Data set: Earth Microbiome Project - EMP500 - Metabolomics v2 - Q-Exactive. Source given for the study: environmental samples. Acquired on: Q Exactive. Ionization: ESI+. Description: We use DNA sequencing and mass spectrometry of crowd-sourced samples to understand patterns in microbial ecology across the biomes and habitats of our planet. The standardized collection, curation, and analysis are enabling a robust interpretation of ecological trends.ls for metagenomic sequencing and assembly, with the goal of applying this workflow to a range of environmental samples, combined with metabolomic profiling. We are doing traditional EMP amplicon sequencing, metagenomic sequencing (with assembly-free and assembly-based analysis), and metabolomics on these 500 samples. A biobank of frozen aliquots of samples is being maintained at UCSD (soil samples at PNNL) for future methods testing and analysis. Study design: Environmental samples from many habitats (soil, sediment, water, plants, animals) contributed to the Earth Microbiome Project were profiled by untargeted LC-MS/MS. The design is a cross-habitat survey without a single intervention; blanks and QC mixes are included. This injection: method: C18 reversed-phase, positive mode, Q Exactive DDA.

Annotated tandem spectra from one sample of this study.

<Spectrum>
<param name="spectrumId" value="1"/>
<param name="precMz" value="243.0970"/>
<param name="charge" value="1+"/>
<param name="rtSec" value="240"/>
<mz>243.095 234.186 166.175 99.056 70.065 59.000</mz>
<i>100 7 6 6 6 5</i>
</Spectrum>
Unknown.

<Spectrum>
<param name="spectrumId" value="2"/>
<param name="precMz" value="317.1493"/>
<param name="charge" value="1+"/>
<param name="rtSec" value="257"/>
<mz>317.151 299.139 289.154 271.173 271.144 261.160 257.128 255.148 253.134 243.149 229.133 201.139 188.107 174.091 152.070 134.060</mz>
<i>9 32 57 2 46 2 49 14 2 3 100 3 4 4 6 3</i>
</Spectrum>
Likely formula C17H20N2O4 ([M+H]+, ion C17H21N2O4+). Class: Tetrapyrroles and derivatives.
Chance of each structure for C17H20N2O4 [M+H]+: CCC1=C(C)C(=O)NC1=Cc1[nH]c(C=O)c(CCC(=O)O)c1C (in silico): 0.11 | CCC1=C(C)C(=Cc2[nH]c(C=O)c(CCC(=O)O)c2C)NC1=O (in silico): 0.05 | none of these: 0.84
Annotated peaks: 317.151 C17H21N2O4+ (precursor) | 299.139 C17H19N2O3+ | 289.154 C16H21N2O3+ | 271.144 C16H19N2O2+ | 257.128 C15H17N2O2+ | 255.148 C16H19N2O+ | 229.133 C14H17N2O+ | 188.107 C12H14NO+ | 174.091 C11H12NO+ | 152.070 C8H10NO2+
